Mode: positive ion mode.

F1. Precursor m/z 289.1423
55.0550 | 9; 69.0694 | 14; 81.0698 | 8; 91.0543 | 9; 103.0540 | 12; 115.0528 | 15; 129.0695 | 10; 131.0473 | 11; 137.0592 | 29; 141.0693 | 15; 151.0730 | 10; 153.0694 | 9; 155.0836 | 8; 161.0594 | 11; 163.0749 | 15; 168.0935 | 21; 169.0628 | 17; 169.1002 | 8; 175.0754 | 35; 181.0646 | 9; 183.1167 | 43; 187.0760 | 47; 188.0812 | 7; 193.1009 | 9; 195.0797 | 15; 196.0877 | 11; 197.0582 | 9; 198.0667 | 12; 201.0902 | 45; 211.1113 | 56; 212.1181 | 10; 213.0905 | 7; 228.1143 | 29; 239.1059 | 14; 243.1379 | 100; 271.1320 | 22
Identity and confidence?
The ion is C17H21O4+. Observed at 409 s.
Fragment ions: 271.1320 C17H19O3+ (loss of H2O); 243.1379 C16H19O2+ (loss of CH2O2); 239.1059 C16H15O2+ (loss of CH6O2); 228.1143 C15H16O2+•; 213.0905 C14H13O2+ (loss of C3H8O2); 211.1113 C15H15O+ (loss of C2H6O3); 201.0902 C13H13O2+ (loss of C4H8O2); 198.0667 C13H10O2+•; 196.0877 C14H12O+•; 195.0797 C14H11O+ (loss of C3H10O3); 193.1009 C15H13+ (loss of C2H8O4); 187.0760 C12H11O2+; 183.1167 C14H15+; 175.0754 C11H11O2+; 168.0935 C13H12+•; 163.0749 C10H11O2+; 161.0594 C10H9O2+; 153.0694 C12H9+; 141.0693 C11H9+; 137.0592 C8H9O2+; 129.0695 C10H9+; 103.0540 C8H7+; 91.0543 C7H7+; 81.0698 C6H9+; 69.0694 C5H9+; 55.0550 C4H7+

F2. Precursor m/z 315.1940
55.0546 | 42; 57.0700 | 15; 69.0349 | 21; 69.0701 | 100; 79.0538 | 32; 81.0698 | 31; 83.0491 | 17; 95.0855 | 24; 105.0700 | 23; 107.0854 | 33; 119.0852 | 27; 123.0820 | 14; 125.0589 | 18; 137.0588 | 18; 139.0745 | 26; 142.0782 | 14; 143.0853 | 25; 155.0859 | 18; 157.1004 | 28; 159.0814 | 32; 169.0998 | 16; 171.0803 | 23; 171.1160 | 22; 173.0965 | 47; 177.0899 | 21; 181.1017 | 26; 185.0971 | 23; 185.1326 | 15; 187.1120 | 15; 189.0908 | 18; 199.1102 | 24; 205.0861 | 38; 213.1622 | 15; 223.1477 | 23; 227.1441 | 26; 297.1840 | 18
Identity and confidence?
The ion is C20H27O3+. Observed at 410 s.
Fragment ions: 297.1840 C20H25O2+ (loss of H2O); 227.1441 C16H19O+ (loss of C4H8O2); 223.1477 C17H19+ (loss of C3H8O3); 205.0861 C12H13O3+; 189.0908 C12H13O2+; 187.1120 C13H15O+; 185.1326 C14H17+; 185.0971 C13H13O+; 181.1017 C14H13+; 173.0965 C12H13O+; 171.1160 C13H15+; 171.0803 C12H11O+; 159.0814 C11H11O+; 157.1004 C12H13+; 155.0859 C12H11+; 143.0853 C11H11+; 142.0782 C11H10+•; 139.0745 C8H11O2+; 137.0588 C8H9O2+; 125.0589 C7H9O2+; 119.0852 C9H11+; 107.0854 C8H11+; 105.0700 C8H9+; 95.0855 C7H11+; 83.0491 C5H7O+; 81.0698 C6H9+; 79.0538 C6H7+; 69.0701 C5H9+; 57.0700 C4H9+; 55.0546 C4H7+

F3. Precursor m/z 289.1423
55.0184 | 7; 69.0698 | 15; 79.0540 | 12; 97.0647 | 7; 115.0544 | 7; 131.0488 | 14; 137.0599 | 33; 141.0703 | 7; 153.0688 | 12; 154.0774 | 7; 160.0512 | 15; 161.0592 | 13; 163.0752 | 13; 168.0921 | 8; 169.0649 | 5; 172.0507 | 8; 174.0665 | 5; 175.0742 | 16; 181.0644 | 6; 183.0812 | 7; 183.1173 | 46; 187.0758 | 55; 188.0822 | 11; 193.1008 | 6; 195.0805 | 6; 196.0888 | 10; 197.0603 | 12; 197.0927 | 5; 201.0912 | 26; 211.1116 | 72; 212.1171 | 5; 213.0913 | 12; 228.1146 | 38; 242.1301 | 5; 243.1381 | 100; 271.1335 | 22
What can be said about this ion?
The ion is C17H21O4+. Observed at 410 s.
Fragment ions: 271.1335 C17H19O3+ (loss of H2O); 243.1381 C16H19O2+ (loss of CH2O2); 228.1146 C15H16O2+•; 213.0913 C14H13O2+ (loss of C3H8O2); 211.1116 C15H15O+ (loss of C2H6O3); 201.0912 C13H13O2+ (loss of C4H8O2); 195.0805 C14H11O+ (loss of C3H10O3); 193.1008 C15H13+ (loss of C2H8O4); 187.0758 C12H11O2+; 183.1173 C14H15+; 183.0812 C13H11O+; 169.0649 C12H9O+; 163.0752 C10H11O2+; 161.0592 C10H9O2+; 160.0512 C10H8O2+•; 141.0703 C11H9+; 137.0599 C8H9O2+; 131.0488 C9H7O+; 115.0544 C9H7+; 97.0647 C6H9O+; 79.0540 C6H7+; 69.0698 C5H9+; 55.0184 C3H3O+

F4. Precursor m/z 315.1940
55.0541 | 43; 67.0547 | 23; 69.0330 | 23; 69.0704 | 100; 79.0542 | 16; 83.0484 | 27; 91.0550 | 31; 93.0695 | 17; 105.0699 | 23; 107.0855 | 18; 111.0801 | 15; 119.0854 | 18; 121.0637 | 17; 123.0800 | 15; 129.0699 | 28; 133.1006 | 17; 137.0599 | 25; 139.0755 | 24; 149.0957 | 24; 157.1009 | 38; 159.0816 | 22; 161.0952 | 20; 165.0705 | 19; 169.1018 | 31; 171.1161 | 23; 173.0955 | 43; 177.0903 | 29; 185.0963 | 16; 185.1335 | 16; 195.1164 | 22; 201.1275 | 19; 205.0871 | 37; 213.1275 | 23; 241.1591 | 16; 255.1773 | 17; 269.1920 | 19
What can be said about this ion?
The ion is C20H27O3+. Observed at 411 s.
Fragment ions: 241.1591 C17H21O+ (loss of C3H6O2); 213.1275 C15H17O+; 201.1275 C14H17O+; 195.1164 C15H15+; 185.1335 C14H17+; 185.0963 C13H13O+; 177.0903 C11H13O2+; 173.0955 C12H13O+; 171.1161 C13H15+; 169.1018 C13H13+; 165.0705 C13H9+; 161.0952 C11H13O+; 157.1009 C12H13+; 149.0957 C10H13O+; 139.0755 C8H11O2+; 137.0599 C8H9O2+; 133.1006 C10H13+; 129.0699 C10H9+; 123.0800 C8H11O+; 119.0854 C9H11+; 111.0801 C7H11O+; 107.0855 C8H11+; 105.0699 C8H9+; 93.0695 C7H9+; 91.0550 C7H7+; 83.0484 C5H7O+; 79.0542 C6H7+; 69.0704 C5H9+; 69.0330 C4H5O+; 67.0547 C5H7+; 55.0541 C4H7+

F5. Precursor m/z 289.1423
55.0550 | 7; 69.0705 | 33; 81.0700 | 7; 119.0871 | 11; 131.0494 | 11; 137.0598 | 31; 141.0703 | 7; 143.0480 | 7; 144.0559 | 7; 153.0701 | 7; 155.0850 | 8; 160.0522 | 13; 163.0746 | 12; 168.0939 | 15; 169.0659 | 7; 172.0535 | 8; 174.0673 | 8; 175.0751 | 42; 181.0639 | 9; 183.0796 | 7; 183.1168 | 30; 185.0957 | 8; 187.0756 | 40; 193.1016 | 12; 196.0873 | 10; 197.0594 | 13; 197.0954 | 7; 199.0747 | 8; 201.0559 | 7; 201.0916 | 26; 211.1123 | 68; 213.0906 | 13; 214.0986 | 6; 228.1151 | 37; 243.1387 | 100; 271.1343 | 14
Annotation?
The ion is C17H21O4+. Observed at 411 s.
Fragment ions: 243.1387 C16H19O2+ (loss of CH2O2); 228.1151 C15H16O2+•; 213.0906 C14H13O2+ (loss of C3H8O2); 211.1123 C15H15O+ (loss of C2H6O3); 201.0916 C13H13O2+ (loss of C4H8O2); 199.0747 C13H11O2+ (loss of C4H10O2); 197.0954 C14H13O+ (loss of C3H8O3); 193.1016 C15H13+ (loss of C2H8O4); 187.0756 C12H11O2+; 185.0957 C13H13O+; 183.1168 C14H15+; 183.0796 C13H11O+; 175.0751 C11H11O2+; 168.0939 C13H12+•; 163.0746 C10H11O2+; 160.0522 C10H8O2+•; 155.0850 C12H11+; 153.0701 C12H9+; 141.0703 C11H9+; 137.0598 C8H9O2+; 131.0494 C9H7O+; 81.0700 C6H9+; 69.0705 C5H9+; 55.0550 C4H7+

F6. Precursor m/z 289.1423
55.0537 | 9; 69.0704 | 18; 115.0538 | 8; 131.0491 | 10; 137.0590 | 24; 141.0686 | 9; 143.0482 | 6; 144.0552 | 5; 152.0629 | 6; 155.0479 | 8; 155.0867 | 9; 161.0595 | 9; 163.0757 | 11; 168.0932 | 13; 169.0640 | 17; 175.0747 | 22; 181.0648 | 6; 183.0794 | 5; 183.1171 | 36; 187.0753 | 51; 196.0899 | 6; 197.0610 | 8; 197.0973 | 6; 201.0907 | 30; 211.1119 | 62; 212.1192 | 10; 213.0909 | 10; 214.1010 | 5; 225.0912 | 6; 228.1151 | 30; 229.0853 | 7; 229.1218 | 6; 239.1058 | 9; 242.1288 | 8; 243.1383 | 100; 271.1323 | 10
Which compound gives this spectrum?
The ion is C17H21O4+. Observed at 412 s.
Fragment ions: 271.1323 C17H19O3+ (loss of H2O); 243.1383 C16H19O2+ (loss of CH2O2); 239.1058 C16H15O2+ (loss of CH6O2); 229.1218 C15H17O2+ (loss of C2H4O2); 229.0853 C14H13O3+ (loss of C3H8O); 228.1151 C15H16O2+•; 225.0912 C15H13O2+ (loss of C2H8O2); 213.0909 C14H13O2+ (loss of C3H8O2); 212.1192 C15H16O+•; 211.1119 C15H15O+ (loss of C2H6O3); 201.0907 C13H13O2+ (loss of C4H8O2); 187.0753 C12H11O2+; 183.1171 C14H15+; 175.0747 C11H11O2+; 169.0640 C12H9O+; 168.0932 C13H12+•; 163.0757 C10H11O2+; 161.0595 C10H9O2+; 143.0482 C10H7O+; 137.0590 C8H9O2+; 131.0491 C9H7O+; 115.0538 C9H7+; 69.0704 C5H9+; 55.0537 C4H7+

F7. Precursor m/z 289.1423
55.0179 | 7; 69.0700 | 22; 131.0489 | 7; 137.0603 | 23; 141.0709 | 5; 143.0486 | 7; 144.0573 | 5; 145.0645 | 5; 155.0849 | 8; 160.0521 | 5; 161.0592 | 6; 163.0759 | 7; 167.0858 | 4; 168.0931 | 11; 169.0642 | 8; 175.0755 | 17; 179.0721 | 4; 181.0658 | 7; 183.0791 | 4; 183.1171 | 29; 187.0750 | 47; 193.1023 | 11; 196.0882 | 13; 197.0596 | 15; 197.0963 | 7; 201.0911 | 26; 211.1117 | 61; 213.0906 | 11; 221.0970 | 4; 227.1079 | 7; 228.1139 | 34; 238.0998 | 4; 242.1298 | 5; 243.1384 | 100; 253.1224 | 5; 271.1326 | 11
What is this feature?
Ion C17H21O4+, likely [M+H]+ of C17H20O4; structure open. Observed at 413 s.
Fragment ions: 271.1326 C17H19O3+ (loss of H2O); 253.1224 C17H17O2+ (loss of 2 H2O); 243.1384 C16H19O2+ (loss of CH2O2); 228.1139 C15H16O2+•; 221.0970 C16H13O+ (loss of CH8O3); 213.0906 C14H13O2+ (loss of C3H8O2); 211.1117 C15H15O+ (loss of C2H6O3); 201.0911 C13H13O2+ (loss of C4H8O2); 197.0963 C14H13O+ (loss of C3H8O3); 196.0882 C14H12O+•; 193.1023 C15H13+ (loss of C2H8O4); 187.0750 C12H11O2+; 183.1171 C14H15+; 175.0755 C11H11O2+; 169.0642 C12H9O+; 168.0931 C13H12+•; 167.0858 C13H11+; 163.0759 C10H11O2+; 161.0592 C10H9O2+; 155.0849 C12H11+; 145.0645 C10H9O+; 143.0486 C10H7O+; 141.0709 C11H9+; 137.0603 C8H9O2+; 131.0489 C9H7O+; 69.0700 C5H9+; 55.0179 C3H3O+

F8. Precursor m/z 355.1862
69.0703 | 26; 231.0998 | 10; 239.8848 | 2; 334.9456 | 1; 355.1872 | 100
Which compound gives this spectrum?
The ion is C20H28NaO4+. Observed at 413 s.
Fragment ions: 355.1872 C20H28NaO4+ (precursor); 231.0998 C12H16NaO3+; 69.0703 C5H9+

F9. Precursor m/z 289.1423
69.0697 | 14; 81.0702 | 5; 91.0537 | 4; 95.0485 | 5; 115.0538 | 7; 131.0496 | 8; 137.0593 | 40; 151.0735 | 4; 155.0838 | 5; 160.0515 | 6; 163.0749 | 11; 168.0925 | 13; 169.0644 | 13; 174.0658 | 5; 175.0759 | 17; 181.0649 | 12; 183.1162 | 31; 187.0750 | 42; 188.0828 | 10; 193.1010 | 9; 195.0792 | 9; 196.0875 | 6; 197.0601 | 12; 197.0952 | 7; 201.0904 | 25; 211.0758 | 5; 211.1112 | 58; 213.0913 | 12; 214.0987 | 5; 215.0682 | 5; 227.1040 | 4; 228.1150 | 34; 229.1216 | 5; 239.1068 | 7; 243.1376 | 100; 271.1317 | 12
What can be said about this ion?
Ion C17H21O4+, likely [M+H]+ of C17H20O4; structure open. Observed at 414 s.
Fragment ions: 243.1376 C16H19O2+ (loss of CH2O2); 239.1068 C16H15O2+ (loss of CH6O2); 229.1216 C15H17O2+ (loss of C2H4O2); 228.1150 C15H16O2+•; 213.0913 C14H13O2+ (loss of C3H8O2); 211.1112 C15H15O+ (loss of C2H6O3); 211.0758 C14H11O2+ (loss of C3H10O2); 201.0904 C13H13O2+ (loss of C4H8O2); 193.1010 C15H13+ (loss of C2H8O4); 187.0750 C12H11O2+; 183.1162 C14H15+; 175.0759 C11H11O2+; 169.0644 C12H9O+; 168.0925 C13H12+•; 163.0749 C10H11O2+; 137.0593 C8H9O2+; 131.0496 C9H7O+; 115.0538 C9H7+; 95.0485 C6H7O+; 91.0537 C7H7+; 81.0702 C6H9+; 69.0697 C5H9+

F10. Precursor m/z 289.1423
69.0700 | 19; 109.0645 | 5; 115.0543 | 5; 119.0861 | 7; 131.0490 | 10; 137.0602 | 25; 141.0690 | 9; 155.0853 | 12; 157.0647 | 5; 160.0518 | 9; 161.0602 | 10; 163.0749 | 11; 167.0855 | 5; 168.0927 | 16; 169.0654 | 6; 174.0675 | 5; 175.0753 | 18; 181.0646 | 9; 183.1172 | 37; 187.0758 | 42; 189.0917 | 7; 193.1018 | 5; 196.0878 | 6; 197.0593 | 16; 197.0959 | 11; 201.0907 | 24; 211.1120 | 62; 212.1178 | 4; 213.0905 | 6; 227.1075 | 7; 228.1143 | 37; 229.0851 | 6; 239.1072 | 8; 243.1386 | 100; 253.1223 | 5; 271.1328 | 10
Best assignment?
Ion C17H21O4+, likely [M+H]+ of C17H20O4; structure open. Observed at 415 s.
Fragment ions: 271.1328 C17H19O3+ (loss of H2O); 253.1223 C17H17O2+ (loss of 2 H2O); 243.1386 C16H19O2+ (loss of CH2O2); 239.1072 C16H15O2+ (loss of CH6O2); 229.0851 C14H13O3+ (loss of C3H8O); 228.1143 C15H16O2+•; 227.1075 C15H15O2+ (loss of C2H6O2); 213.0905 C14H13O2+ (loss of C3H8O2); 211.1120 C15H15O+ (loss of C2H6O3); 201.0907 C13H13O2+ (loss of C4H8O2); 197.0959 C14H13O+ (loss of C3H8O3); 193.1018 C15H13+ (loss of C2H8O4); 189.0917 C12H13O2+; 187.0758 C12H11O2+; 183.1172 C14H15+; 175.0753 C11H11O2+; 169.0654 C12H9O+; 168.0927 C13H12+•; 167.0855 C13H11+; 163.0749 C10H11O2+; 161.0602 C10H9O2+; 157.0647 C11H9O+; 155.0853 C12H11+; 141.0690 C11H9+; 137.0602 C8H9O2+; 131.0490 C9H7O+; 119.0861 C9H11+; 115.0543 C9H7+; 109.0645 C7H9O+; 69.0700 C5H9+

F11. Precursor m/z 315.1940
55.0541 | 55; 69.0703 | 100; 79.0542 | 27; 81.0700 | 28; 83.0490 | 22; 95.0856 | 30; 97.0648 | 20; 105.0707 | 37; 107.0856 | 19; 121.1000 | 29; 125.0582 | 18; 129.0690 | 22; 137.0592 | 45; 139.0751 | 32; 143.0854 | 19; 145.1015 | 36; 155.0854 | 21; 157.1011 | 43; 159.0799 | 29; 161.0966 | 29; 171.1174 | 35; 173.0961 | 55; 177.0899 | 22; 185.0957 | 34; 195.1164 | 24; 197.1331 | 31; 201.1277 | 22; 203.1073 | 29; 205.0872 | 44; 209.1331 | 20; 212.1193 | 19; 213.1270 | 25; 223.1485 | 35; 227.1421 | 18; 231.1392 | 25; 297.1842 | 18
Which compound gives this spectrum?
The ion is C20H27O3+. Observed at 415 s.
Fragment ions: 297.1842 C20H25O2+ (loss of H2O); 227.1421 C16H19O+ (loss of C4H8O2); 223.1485 C17H19+ (loss of C3H8O3); 213.1270 C15H17O+; 212.1193 C15H16O+•; 209.1331 C16H17+; 203.1073 C13H15O2+; 201.1277 C14H17O+; 197.1331 C15H17+; 195.1164 C15H15+; 185.0957 C13H13O+; 173.0961 C12H13O+; 171.1174 C13H15+; 161.0966 C11H13O+; 159.0799 C11H11O+; 157.1011 C12H13+; 155.0854 C12H11+; 145.1015 C11H13+; 143.0854 C11H11+; 139.0751 C8H11O2+; 137.0592 C8H9O2+; 129.0690 C10H9+; 107.0856 C8H11+; 105.0707 C8H9+; 97.0648 C6H9O+; 95.0856 C7H11+; 83.0490 C5H7O+; 81.0700 C6H9+; 79.0542 C6H7+; 69.0703 C5H9+; 55.0541 C4H7+

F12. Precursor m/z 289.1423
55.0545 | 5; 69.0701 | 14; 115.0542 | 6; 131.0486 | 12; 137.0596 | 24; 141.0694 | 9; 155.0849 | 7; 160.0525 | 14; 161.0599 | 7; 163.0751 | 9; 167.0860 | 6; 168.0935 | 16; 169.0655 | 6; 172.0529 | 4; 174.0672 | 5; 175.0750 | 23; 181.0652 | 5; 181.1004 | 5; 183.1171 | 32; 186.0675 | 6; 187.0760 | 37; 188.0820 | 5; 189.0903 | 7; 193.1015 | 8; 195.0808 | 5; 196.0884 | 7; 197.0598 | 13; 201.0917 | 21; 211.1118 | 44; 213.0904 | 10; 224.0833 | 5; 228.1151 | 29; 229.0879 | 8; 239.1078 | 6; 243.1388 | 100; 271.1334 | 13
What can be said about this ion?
Ion C17H21O4+, likely [M+H]+ of C17H20O4; structure open. Observed at 416 s.
Fragment ions: 271.1334 C17H19O3+ (loss of H2O); 243.1388 C16H19O2+ (loss of CH2O2); 239.1078 C16H15O2+ (loss of CH6O2); 228.1151 C15H16O2+•; 213.0904 C14H13O2+ (loss of C3H8O2); 211.1118 C15H15O+ (loss of C2H6O3); 201.0917 C13H13O2+ (loss of C4H8O2); 195.0808 C14H11O+ (loss of C3H10O3); 193.1015 C15H13+ (loss of C2H8O4); 189.0903 C12H13O2+; 187.0760 C12H11O2+; 183.1171 C14H15+; 181.1004 C14H13+; 175.0750 C11H11O2+; 169.0655 C12H9O+; 168.0935 C13H12+•; 167.0860 C13H11+; 163.0751 C10H11O2+; 161.0599 C10H9O2+; 160.0525 C10H8O2+•; 155.0849 C12H11+; 141.0694 C11H9+; 137.0596 C8H9O2+; 131.0486 C9H7O+; 115.0542 C9H7+; 69.0701 C5H9+; 55.0545 C4H7+

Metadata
Species: Sandwithia guyanensis
Acquired on: 6520 Quadrupole Time-of-Flight LC/MS
Preparation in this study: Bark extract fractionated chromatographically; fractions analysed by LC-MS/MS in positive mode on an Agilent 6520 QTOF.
Sample metadata: fraction: F5; material: bark
Title: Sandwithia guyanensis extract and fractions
Tags: Sandwithia, Euphorbiaceae
